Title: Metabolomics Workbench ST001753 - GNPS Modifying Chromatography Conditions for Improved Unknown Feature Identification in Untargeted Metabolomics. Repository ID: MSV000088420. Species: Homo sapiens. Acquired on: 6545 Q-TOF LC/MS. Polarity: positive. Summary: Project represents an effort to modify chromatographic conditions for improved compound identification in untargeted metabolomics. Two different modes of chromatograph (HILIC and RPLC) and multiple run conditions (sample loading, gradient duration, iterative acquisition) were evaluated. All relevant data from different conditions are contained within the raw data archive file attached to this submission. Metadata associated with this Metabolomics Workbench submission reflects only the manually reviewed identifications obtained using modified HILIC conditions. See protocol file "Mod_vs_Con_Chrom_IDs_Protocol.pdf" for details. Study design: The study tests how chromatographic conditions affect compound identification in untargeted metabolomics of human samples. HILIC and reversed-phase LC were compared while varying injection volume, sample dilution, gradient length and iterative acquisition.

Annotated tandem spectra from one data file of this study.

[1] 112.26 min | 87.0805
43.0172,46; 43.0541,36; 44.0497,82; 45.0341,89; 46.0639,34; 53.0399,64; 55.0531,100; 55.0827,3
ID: C5H11O+; most likely C5H10O as [M+H]+. No structure assigned. Confidence 0.94.
Structure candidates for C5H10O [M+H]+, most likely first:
- 2-Pentanone, CCCC(C)=O 16%
- Isovaleraldehyde, CC(C)CC=O 4%
- 2-penten-1-ol, CCC=CCO 3%
- other 77%
Assigned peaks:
- 43.0172 = C2H3O+
- 43.0541 = C3H7+
- 45.0341 = C2H5O+
- 55.0531 = C4H7+

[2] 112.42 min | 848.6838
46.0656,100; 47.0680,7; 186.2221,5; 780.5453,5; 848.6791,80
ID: No confident match or formula.

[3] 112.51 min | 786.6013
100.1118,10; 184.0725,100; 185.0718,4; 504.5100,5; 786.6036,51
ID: Level 3: PC 36:2 | C44H84NO8P | [M+H]+.
Assigned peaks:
- 100.1118 = C6H14N+
- 184.0725 = C5H15NO4P+
- 504.5100 = C34H66NO+
- 786.6036 = C44H85NO8P+ precursor

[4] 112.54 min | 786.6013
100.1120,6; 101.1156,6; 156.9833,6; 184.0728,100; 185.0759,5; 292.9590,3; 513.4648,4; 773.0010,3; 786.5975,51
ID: [M+H]+ of PC 36:2, C44H84NO8P (rule-based lipid annotation).
Assigned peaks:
- 100.1120 = C6H14N+
- 184.0728 = C5H15NO4P+
- 786.5975 = C44H85NO8P+ precursor

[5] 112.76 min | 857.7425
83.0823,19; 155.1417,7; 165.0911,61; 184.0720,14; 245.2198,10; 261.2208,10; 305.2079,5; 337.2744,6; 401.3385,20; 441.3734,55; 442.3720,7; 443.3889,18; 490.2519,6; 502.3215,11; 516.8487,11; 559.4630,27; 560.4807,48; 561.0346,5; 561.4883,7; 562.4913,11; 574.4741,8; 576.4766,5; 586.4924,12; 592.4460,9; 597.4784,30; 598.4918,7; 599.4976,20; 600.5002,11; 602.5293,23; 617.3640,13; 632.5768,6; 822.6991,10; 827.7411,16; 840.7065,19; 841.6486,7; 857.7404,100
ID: No annotation.

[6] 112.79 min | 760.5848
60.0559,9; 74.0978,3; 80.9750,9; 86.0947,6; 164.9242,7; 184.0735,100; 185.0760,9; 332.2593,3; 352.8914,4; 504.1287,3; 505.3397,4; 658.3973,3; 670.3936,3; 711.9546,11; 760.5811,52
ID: PC 34:1, C42H82NO8P, [M+H]+; phosphatidylcholine by its class-specific fragments. Only the total of carbons and double bonds is known.
Assigned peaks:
- 184.0735 = C5H15NO4P+
- 760.5811 = C42H83NO8P+ precursor

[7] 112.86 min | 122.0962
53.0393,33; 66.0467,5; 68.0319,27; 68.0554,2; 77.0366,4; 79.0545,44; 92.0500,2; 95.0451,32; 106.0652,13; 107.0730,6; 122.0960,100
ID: Ion formula C8H12N+; adduct and structure open. Likely class: Pyridines and derivatives. Confidence 0.99.
Assigned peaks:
- 53.0393 = C4H5+
- 79.0545 = C6H7+
- 92.0500 = C6H6N+
- 106.0652 = C7H8N+
- 122.0960 = C8H12N+ precursor

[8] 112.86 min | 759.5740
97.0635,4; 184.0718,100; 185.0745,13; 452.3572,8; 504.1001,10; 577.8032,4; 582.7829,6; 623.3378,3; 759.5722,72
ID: Unknown.

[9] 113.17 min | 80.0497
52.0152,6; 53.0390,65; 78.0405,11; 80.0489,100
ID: Ion formula C5H6N+; adduct and structure open. Confidence 0.99.
Assigned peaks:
- 53.0390 = C4H5+
- 80.0489 = C5H6N+ precursor

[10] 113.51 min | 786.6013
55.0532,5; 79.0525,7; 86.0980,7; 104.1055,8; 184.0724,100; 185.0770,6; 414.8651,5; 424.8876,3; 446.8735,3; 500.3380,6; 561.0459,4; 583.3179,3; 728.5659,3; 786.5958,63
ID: [M+H]+ of PC 36:2, C44H84NO8P (rule-based lipid annotation).
Assigned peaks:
- 55.0532 = C4H7+
- 104.1055 = C5H14NO+
- 184.0724 = C5H15NO4P+
- 786.5958 = C44H85NO8P+ precursor

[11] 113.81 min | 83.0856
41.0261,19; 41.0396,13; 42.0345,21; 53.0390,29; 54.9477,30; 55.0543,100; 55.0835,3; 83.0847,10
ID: Ion formula C6H11+; adduct and structure open. Confidence 0.94.
Assigned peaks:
- 41.0396 = C3H5+
- 53.0390 = C4H5+
- 55.0543 = C4H7+
- 83.0847 = C6H11+ precursor

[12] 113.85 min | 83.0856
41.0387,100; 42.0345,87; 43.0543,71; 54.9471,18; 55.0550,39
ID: Ion formula C6H11+; adduct and structure open. Confidence 0.96.
Assigned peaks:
- 41.0387 = C3H5+
- 43.0543 = C3H7+
- 55.0550 = C4H7+

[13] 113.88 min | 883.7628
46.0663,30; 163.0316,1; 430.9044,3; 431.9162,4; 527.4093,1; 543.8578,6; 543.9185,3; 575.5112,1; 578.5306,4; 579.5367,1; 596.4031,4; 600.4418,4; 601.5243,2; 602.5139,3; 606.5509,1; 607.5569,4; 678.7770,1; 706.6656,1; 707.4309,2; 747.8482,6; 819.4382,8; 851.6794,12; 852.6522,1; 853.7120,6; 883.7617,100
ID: Not annotated.

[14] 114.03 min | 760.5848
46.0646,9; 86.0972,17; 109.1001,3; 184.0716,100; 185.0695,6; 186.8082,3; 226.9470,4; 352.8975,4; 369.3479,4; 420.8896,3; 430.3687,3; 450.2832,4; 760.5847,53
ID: Level 3: PC 34:1 | C42H82NO8P | [M+H]+.
Assigned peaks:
- 46.0646 = C2H8N+
- 86.0972 = C5H12N+
- 184.0716 = C5H15NO4P+
- 369.3479 = C27H45+
- 760.5847 = C42H83NO8P+ precursor

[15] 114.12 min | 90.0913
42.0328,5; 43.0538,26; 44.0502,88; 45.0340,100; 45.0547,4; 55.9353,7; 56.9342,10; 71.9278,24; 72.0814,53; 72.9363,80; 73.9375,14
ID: C4H12NO+; most likely C4H11NO as [M+H]+. No structure assigned. Likely class: Organonitrogen compounds. Confidence 0.99.
Structure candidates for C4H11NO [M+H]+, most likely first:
- 2-(ethylamino)ethanol, CCNCCO 34%
- Dimethylethanolamine, CN(C)CCO 19%
- other 47%
Assigned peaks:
- 42.0328 = C2H4N+
- 43.0538 = C3H7+
- 44.0502 = C2H6N+
- 45.0340 = C2H5O+
- 72.0814 = C4H10N+

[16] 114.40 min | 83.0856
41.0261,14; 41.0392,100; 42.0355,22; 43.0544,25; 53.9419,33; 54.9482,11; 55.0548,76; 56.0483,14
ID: Ion formula C6H11+; adduct and structure open. Confidence 0.94.
Assigned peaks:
- 41.0392 = C3H5+
- 43.0544 = C3H7+
- 55.0548 = C4H7+

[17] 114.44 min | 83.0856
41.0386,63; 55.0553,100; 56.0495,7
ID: Ion formula C6H11+; adduct and structure open. Confidence 0.94.
Assigned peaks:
- 41.0386 = C3H5+
- 55.0553 = C4H7+

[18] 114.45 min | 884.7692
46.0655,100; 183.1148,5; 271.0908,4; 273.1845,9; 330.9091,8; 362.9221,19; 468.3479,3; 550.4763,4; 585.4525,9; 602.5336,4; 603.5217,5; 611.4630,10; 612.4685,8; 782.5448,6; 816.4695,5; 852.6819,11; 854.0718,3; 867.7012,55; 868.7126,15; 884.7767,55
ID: No confident match or formula.
